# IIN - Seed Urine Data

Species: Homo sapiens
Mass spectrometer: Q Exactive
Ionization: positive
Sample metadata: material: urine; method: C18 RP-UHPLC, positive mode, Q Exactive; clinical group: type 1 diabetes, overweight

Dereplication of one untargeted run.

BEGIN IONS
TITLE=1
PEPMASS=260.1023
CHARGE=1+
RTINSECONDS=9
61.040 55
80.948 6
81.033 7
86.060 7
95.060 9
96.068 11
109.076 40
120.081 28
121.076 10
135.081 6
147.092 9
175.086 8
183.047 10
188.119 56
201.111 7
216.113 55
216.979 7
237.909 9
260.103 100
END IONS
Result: Best formula C13H13N3O3 as [M+H]+; not identified further.
Assigned peaks: 81.033 C5H5O+; 86.060 C4H8NO+; 95.060 C5H7N2+; 109.076 C6H9N2+; 120.081 C8H10N+; 121.076 C7H9N2+; 135.081 C9H11O+; 147.092 C9H11N2+; 175.086 C10H11N2O+ loss of C3H3NO2; 188.119 C11H14N3+ loss of C2O3; 216.113 C12H14N3O+ loss of CO2; 260.103 C13H14N3O3+ (precursor)

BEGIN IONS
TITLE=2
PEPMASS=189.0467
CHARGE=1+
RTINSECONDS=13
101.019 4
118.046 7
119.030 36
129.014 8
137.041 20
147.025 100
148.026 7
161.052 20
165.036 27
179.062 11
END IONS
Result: Unassigned.

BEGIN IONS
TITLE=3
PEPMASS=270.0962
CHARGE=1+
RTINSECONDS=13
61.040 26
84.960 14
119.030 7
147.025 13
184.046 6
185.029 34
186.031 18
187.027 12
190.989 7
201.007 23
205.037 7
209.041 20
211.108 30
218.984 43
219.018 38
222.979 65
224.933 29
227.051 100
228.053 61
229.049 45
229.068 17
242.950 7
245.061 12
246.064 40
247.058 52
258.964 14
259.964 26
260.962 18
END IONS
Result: No confident match or formula.

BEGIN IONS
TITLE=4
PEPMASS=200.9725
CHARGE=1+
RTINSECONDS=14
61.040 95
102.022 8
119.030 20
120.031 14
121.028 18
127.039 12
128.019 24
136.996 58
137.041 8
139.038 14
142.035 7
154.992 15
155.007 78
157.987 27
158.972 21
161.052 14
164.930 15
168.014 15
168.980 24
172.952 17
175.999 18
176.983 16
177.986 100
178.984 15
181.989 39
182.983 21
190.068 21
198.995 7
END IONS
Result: No annotation.

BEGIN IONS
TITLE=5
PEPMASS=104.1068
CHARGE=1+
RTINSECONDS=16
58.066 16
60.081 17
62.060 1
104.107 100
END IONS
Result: Choline, C[N+](C)(C)CCO; C5H14NO, [M]+. No standard was run. Likely class: Organonitrogen compounds. (p = 0.97).
Assigned peaks: 58.066 C3H8N+ dimethyliminium; 60.081 C3H10N+ protonated trimethylamine; 62.060 C2H8NO+ loss of C3H6; 104.107 C5H14NO+ (precursor)
Candidates for C5H14NO [M]+, with the chance of each: Choline, C[N+](C)(C)CCO: 0.97; none of these: 0.03

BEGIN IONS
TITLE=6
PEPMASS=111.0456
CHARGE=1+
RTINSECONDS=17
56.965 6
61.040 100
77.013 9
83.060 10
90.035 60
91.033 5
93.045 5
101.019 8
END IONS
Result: No annotation.

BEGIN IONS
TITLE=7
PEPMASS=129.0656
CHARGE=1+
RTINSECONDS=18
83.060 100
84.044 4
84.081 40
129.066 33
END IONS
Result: Ion formula C5H9N2O2+; adduct and structure open. Likely class: Carboxylic acids and derivatives. (p = 1.00).
Assigned peaks: 83.060 C4H7N2+ loss of CH2O2; 84.044 C4H6NO+ loss of CH3NO; 129.066 C5H9N2O2+ (precursor)
Candidates, with the chance of each: Glutamine, NC(=O)CCC(N)C(=O)O as [M+H-H2O]+: 0.30; 2-Amino-4-cyanobutanoic acid, N#CCCC(N)C(=O)O as [M+H]+: 0.17; 5-amino-3,4-dihydro-2H-pyrrole-2-carboxylic acid, NC1=NC(C(=O)O)CC1 as [M+H]+: 0.06; none of these: 0.47

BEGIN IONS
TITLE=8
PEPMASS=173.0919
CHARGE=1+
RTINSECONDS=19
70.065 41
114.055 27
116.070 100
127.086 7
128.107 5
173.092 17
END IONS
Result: [M+H]+ of C7H12N2O3: Glycyl-L-proline, NCC(=O)N1CCCC1C(=O)O, or an isomer much like it. Likely class: Carboxylic acids and derivatives. (p = 0.92).
Assigned peaks: 70.065 C4H8N+; 114.055 C5H8NO2+ loss of C2H5NO; 116.070 C5H10NO2+ loss of C2H3NO; 127.086 C6H11N2O+ loss of CH2O2; 173.092 C7H13N2O3+ (precursor)
Candidates for C7H12N2O3 [M+H]+, with the chance of each: Glycyl-L-proline, NCC(=O)N1CCCC1C(=O)O: 0.92; none of these: 0.08

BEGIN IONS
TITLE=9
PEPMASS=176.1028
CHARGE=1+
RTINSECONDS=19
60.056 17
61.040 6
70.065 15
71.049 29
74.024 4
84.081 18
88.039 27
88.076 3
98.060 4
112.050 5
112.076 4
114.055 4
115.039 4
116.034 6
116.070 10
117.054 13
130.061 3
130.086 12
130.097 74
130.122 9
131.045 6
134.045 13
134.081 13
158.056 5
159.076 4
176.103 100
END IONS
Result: Likely formula C6H13N3O3 ([M+H]+, ion C6H14N3O3+). (p = 0.99).
Assigned peaks: 70.065 C4H8N+; 71.049 C4H7O+; 74.024 C2H4NO2+; 84.081 C5H10N+ loss of CH4N2O3; 88.039 C3H6NO2+ loss of C3H8N2O; 88.076 C4H10NO+ loss of C2H4N2O2; 98.060 C5H8NO+ loss of CH6N2O2; 112.050 C4H6N3O+ loss of C2H8O2; 114.055 C5H8NO2+ loss of CH6N2O; 115.039 C5H7O3+ loss of CH7N3; 116.034 C4H6NO3+ loss of C2H8N2; 116.070 C5H10NO2+ loss of CH4N2O; 117.054 C5H9O3+ loss of CH5N3; 130.061 C4H8N3O2+ loss of C2H6O; 130.097 C5H12N3O+ loss of CH2O2; 131.045 C4H7N2O3+ loss of C2H7N; 134.081 C5H12NO3+ loss of CH2N2; 159.076 C6H11N2O3+ loss of NH3; 176.103 C6H14N3O3+ (precursor)
Candidates for C6H13N3O3 [M+H]+, with the chance of each: 5-Guanidino-2-hydroxypentanoic acid, N=C(N)NCCCC(O)C(=O)O: 0.35; none of these: 0.65

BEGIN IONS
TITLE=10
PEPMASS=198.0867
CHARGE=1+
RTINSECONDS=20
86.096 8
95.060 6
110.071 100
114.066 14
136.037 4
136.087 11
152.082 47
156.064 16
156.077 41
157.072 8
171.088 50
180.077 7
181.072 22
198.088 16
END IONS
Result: Neutral formula C8H11N3O3 ([M+H]+); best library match N-Acetylhistidine, SMILES CC(=O)NC(Cc1c[nH]cn1)C(=O)O. Class: Organic acids and derivatives / Carboxylic acids and derivatives.
Assigned peaks: 86.096 C5H12N+; 95.060 C5H7N2+; 110.071 C5H8N3+ histidine immonium; 114.066 C4H8N3O+ loss of C4H4O2; 136.087 C7H10N3+ loss of CH2O3; 152.082 C7H10N3O+ loss of CH2O2; 156.077 C6H10N3O2+ loss of C2H2O; 180.077 C8H10N3O2+ loss of H2O; 198.088 C8H12N3O3+ (precursor)

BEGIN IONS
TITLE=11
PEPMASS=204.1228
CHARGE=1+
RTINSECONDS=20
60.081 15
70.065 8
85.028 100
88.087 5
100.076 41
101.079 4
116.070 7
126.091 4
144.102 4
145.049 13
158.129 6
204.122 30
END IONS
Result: Ion formula C9H18NO4+; adduct and structure open. (p = 1.00).
Assigned peaks: 60.081 C3H10N+; 70.065 C4H8N+; 85.028 C4H5O2+; 100.076 C5H10NO+; 116.070 C5H10NO2+ loss of C4H8O2; 126.091 C7H12NO+ loss of C2H6O3; 144.102 C7H14NO2+ loss of C2H4O2; 145.049 C6H9O4+ loss of C3H9N; 204.122 C9H18NO4+ (precursor)

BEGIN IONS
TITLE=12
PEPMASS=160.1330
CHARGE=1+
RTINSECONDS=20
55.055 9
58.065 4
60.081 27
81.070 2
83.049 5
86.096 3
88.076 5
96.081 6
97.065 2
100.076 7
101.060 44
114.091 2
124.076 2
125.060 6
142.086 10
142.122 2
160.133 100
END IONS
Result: Ion formula C8H18NO2+; adduct and structure open. Likely class: Carboxylic acids and derivatives. (p = 1.00).
Assigned peaks: 55.055 C4H7+; 58.065 C3H8N+; 60.081 C3H10N+; 81.070 C6H9+ loss of C2H9NO2; 83.049 C5H7O+ loss of C3H11NO; 86.096 C5H12N+ loss of C3H6O2; 88.076 C4H10NO+ loss of C4H8O; 96.081 C6H10N+ loss of C2H8O2; 97.065 C6H9O+ loss of C2H9NO; 100.076 C5H10NO+ loss of C3H8O; 101.060 C5H9O2+ loss of C3H9N; 114.091 C6H12NO+ loss of C2H6O; 142.122 C8H16NO+ loss of H2O; 160.133 C8H18NO2+ (precursor)

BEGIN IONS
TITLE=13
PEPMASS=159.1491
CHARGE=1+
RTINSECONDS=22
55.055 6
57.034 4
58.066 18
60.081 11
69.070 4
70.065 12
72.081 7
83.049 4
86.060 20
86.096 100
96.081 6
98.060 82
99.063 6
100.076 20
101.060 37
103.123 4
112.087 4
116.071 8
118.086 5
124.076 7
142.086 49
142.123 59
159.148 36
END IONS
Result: Likely formula C8H18N2O ([M+H]+, ion C8H19N2O+). (p = 0.79).
Assigned peaks: 55.055 C4H7+; 57.034 C3H5O+; 58.066 C3H8N+; 60.081 C3H10N+ loss of C5H9NO; 69.070 C5H9+ loss of C3H10N2O; 70.065 C4H8N+ loss of C4H11NO; 72.081 C4H10N+ loss of C4H9NO; 83.049 C5H7O+ loss of C3H12N2; 86.060 C4H8NO+ loss of C4H11N; 86.096 C5H12N+ loss of C3H7NO; 96.081 C6H10N+ loss of C2H9NO; 100.076 C5H10NO+ loss of C3H9N; 103.123 C5H15N2+ loss of C3H4O; 142.123 C8H16NO+ loss of NH3; 159.148 C8H19N2O+ (precursor)
Candidates for C8H18N2O [M+H]+, with the chance of each: C3:0 Cadaverine, CCC(=O)NCCCCCN: 0.22; none of these: 0.78

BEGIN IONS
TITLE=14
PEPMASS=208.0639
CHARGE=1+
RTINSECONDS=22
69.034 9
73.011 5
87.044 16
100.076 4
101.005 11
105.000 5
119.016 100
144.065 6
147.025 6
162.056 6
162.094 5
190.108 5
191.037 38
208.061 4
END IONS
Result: Ion formula C7H14NO4S+; adduct and structure open. Likely class: Carboxylic acids and derivatives. (p = 1.00).
Assigned peaks: 69.034 C4H5O+; 73.011 C3H5S+; 87.044 C4H7O2+; 100.076 C5H10NO+; 101.005 C4H5OS+; 105.000 C3H5O2S+; 119.016 C4H7O2S+ loss of C3H7NO2; 144.065 C6H10NO3+ loss of CH4OS; 191.037 C7H11O4S+ loss of NH3

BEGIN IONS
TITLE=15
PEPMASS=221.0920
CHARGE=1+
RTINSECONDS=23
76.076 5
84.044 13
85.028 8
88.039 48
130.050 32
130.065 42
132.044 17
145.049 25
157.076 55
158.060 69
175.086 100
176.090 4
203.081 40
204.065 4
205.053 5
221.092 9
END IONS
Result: Likely formula C11H12N2O3 ([M+H]+, ion C11H13N2O3+). (p = 0.98).
Assigned peaks: 84.044 C4H6NO+; 85.028 C4H5O2+; 88.039 C3H6NO2+; 130.050 C5H8NO3+ loss of C6H5N; 130.065 C9H8N+ loss of C2H5NO3; 132.044 C8H6NO+ loss of C3H7NO2; 157.076 C10H9N2+ loss of CH2O2 + H2O; 158.060 C10H8NO+ loss of CH5NO2; 175.086 C10H11N2O+ loss of CH2O2; 203.081 C11H11N2O2+ loss of H2O; 204.065 C11H10NO3+ loss of NH3; 221.092 C11H13N2O3+ (precursor)
Candidates for C11H12N2O3 [M+H]+, with the chance of each: Oxindolylalanine, NC(CC1C(=O)Nc2ccccc21)C(=O)O: 0.33; O=C(O)C1CC2(O)c3ccccc3NC2N1: 0.12; O=CC1CC2(O)c3ccccc3NC2(O)N1: 0.05; none of these: 0.50

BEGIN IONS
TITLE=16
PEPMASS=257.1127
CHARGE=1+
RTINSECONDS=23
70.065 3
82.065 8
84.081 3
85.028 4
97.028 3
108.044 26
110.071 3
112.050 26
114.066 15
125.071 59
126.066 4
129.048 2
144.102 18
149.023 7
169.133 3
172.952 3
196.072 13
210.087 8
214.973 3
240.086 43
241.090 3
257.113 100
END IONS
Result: Likely formula C11H16N2O5 ([M+H]+, ion C11H17N2O5+). (p = 0.80).
Assigned peaks: 70.065 C4H8N+; 82.065 C5H8N+; 84.081 C5H10N+; 85.028 C4H5O2+; 97.028 C5H5O2+; 108.044 C6H6NO+; 125.071 C6H9N2O+; 144.102 C7H14NO2+; 149.023 C8H5O3+; 169.133 C9H17N2O+ loss of C2O4; 240.086 C11H14NO5+ loss of NH3; 257.113 C11H17N2O5+ (precursor)
Candidates for C11H16N2O5 [M+H]+, with the chance of each: 1-(beta-Ribofuranosyl)-1,4-dihydronicotinamide, NC(=O)C1=CN(C2OC(CO)C(O)C2O)C=CC1: 0.45; none of these: 0.55

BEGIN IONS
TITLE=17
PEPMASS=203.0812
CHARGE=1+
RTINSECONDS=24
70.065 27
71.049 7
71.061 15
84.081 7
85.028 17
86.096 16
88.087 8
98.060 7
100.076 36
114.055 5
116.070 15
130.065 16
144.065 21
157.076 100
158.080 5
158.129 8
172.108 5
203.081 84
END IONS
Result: Ion formula C11H11N2O2+; adduct and structure open. (p = 0.99).
Assigned peaks: 71.049 C4H7O+; 71.061 C3H7N2+; 85.028 C4H5O2+; 98.060 C5H8NO+; 114.055 C5H8NO2+ loss of C6H3N; 130.065 C9H8N+ loss of C2H3NO2; 157.076 C10H9N2+ loss of CH2O2; 203.081 C11H11N2O2+ (precursor)

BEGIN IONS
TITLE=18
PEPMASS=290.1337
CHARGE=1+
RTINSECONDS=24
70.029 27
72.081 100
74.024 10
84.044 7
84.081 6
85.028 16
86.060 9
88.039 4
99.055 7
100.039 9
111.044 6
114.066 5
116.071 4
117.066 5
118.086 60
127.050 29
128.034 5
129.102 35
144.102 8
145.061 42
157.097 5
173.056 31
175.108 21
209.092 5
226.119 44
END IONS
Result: Likely formula C11H19N3O6 ([M+H]+, ion C11H20N3O6+). (p = 1.00).
Assigned peaks: 70.029 C3H4NO+; 72.081 C4H10N+; 74.024 C2H4NO2+; 84.044 C4H6NO+; 84.081 C5H10N+; 85.028 C4H5O2+; 86.060 C4H8NO+; 88.039 C3H6NO2+; 99.055 C4H7N2O+; 100.039 C4H6NO2+; 111.044 C6H7O2+; 114.066 C4H8N3O+; 116.071 C5H10NO2+; 117.066 C4H9N2O2+; 118.086 C5H12NO2+; 127.050 C5H7N2O2+; 128.034 C5H6NO3+; 129.102 C6H13N2O+; 144.102 C7H14NO2+; 145.061 C5H9N2O3+; 157.097 C7H13N2O2+; 173.056 C6H9N2O4+; 175.108 C7H15N2O3+; 209.092 C10H13N2O3+ loss of CH7NO3; 226.119 C10H16N3O3+ loss of CH2O2 + H2O
Candidates for C11H19N3O6 [M+H]+, with the chance of each: Asp-Gly-Val, CC(C)C(NC(=O)CNC(=O)C(N)CC(=O)O)C(=O)O: 0.08; CC(C)C(NC(=O)CNC(=O)CC(N)C(=O)O)C(=O)O (in silico): 0.03; none of these: 0.89

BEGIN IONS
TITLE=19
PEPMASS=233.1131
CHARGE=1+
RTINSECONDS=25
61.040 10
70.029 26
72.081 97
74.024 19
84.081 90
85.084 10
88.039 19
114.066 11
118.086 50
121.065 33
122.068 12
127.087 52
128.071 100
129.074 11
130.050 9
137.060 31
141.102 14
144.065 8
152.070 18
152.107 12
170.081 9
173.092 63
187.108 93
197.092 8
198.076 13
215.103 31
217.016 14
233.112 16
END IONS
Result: Likely formula C9H16N2O5 ([M+H]+, ion C9H17N2O5+). Likely class: Carboxylic acids and derivatives. (p = 0.99).
Assigned peaks: 70.029 C3H4NO+; 72.081 C4H10N+; 74.024 C2H4NO2+; 84.081 C5H10N+; 88.039 C3H6NO2+; 118.086 C5H12NO2+; 121.065 C8H9O+; 127.087 C6H11N2O+; 128.071 C6H10NO2+; 130.050 C5H8NO3+; 137.060 C8H9O2+ loss of CH8N2O3; 141.102 C7H13N2O+ loss of C2H4O4; 144.065 C6H10NO3+ loss of C3H7NO2; 152.070 C8H10NO2+ loss of CH7NO3; 170.081 C8H12NO3+ loss of CH5NO2; 173.092 C7H13N2O3+ loss of C2H4O2; 187.108 C8H15N2O3+ loss of CH2O2; 197.092 C9H13N2O3+ loss of 2 H2O; 198.076 C9H12NO4+ loss of H2O + NH3; 215.103 C9H15N2O4+ loss of H2O; 233.112 C9H17N2O5+ (precursor)

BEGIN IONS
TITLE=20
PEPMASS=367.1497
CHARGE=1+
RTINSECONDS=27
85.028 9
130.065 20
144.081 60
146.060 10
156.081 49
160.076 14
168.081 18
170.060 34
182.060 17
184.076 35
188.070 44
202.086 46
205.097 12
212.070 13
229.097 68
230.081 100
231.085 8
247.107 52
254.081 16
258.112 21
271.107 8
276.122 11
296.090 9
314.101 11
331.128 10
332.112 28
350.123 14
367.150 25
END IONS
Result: C17H22N2O7, [M+H]+: 1-beta-D-Glucopyranosyl-L-tryptophan or an isomer (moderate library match). NC(Cc1cn(C2OC(CO)C(O)C(O)C2O)c2ccccc12)C(=O)O. (Nucleosides, nucleotides, and analogues / Nucleoside and nucleotide analogues).
Assigned peaks: 85.028 C4H5O2+; 130.065 C9H8N+; 144.081 C10H10N+; 146.060 C9H8NO+; 156.081 C11H10N+; 160.076 C10H10NO+; 168.081 C12H10N+; 170.060 C11H8NO+; 182.060 C12H8NO+; 184.076 C12H10NO+; 188.070 C11H10NO2+; 202.086 C12H12NO2+; 229.097 C13H13N2O2+; 230.081 C13H12NO3+; 258.112 C15H16NO3+; 276.122 C15H18NO4+ loss of C2H5NO3; 314.101 C17H16NO5+ loss of 2 H2O + NH3; 332.112 C17H18NO6+ loss of H2O + NH3; 367.150 C17H23N2O7+ (precursor)

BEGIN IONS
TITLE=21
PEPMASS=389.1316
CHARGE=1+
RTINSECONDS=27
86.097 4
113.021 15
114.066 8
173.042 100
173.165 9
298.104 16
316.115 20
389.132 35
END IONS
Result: Likely formula C17H22N2O7 ([M+Na]+, ion C17H22N2NaO7+). (p = 0.93).
Assigned peaks: 86.097 C5H12N+; 113.021 C3H6NaO3+; 173.042 C5H10NaO5+; 298.104 C15H17NNaO4+ loss of C2H5NO3; 316.115 C15H19NNaO5+ loss of C2H3NO2; 389.132 C17H22N2NaO7+ (precursor)
Candidates for C17H22N2O7 [M+Na]+, with the chance of each: O=C(O)C1Cc2c([nH]c3ccccc23)C(C(O)C(O)C(O)C(O)CO)N1: 0.49; Tryptophan 2-C-mannoside, NC(Cc1c(C2OC(CO)C(O)C(O)C2O)[nH]c2ccccc12)C(=O)O: 0.15; CCC(O)C(O)(O)C(O)(O)C1NC(C(=O)O)Cc2c1[nH]c1ccccc21: 0.04; none of these: 0.32

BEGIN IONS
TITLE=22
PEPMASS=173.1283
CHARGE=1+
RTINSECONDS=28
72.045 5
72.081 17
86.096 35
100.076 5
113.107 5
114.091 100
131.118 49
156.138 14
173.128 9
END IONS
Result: Putatively N-(4-acetamidobutyl)acetamide (C8H16N2O2, [M+H]+): CC(=O)NCCCCNC(C)=O. Class: Organic acids and derivatives / Carboxylic acids and derivatives.
Assigned peaks: 72.045 C3H6NO+; 72.081 C4H10N+; 86.096 C5H12N+ loss of C3H5NO2; 100.076 C5H10NO+ loss of C3H7NO; 113.107 C6H13N2+ loss of C2H4O2; 114.091 C6H12NO+ loss of C2H5NO; 131.118 C6H15N2O+ loss of C2H2O; 173.128 C8H17N2O2+ (precursor)
